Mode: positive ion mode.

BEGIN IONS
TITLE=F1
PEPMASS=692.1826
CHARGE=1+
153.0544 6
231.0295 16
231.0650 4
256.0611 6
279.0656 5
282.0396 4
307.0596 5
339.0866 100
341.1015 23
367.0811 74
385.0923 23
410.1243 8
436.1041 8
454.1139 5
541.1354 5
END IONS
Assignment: Formula only (level 4): ion C31H34NO17+; adduct uncertain. Elutes at 3.9 min.
Assigned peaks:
541.1354: C27H25O12+
454.1139: C23H20NO9+
436.1041: C23H18NO8+
410.1243: C22H20NO7+
385.0923: C20H17O8+
367.0811: C20H15O7+
341.1015: C19H17O6+
339.0866: C19H15O6+
307.0596: C18H11O5+
282.0396: C15H8NO5+
279.0656: C17H11O4+
256.0611: C14H10NO4+
231.0650: C13H11O4+
231.0295: C12H7O5+
153.0544: C8H9O3+

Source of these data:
Organism listed for the study: Viridiplantae
Acquired on: Orbitrap Fusion
Setting: botanical garden, adult live plants
Dataset: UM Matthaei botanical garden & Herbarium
Tags: Plant peptides
Repository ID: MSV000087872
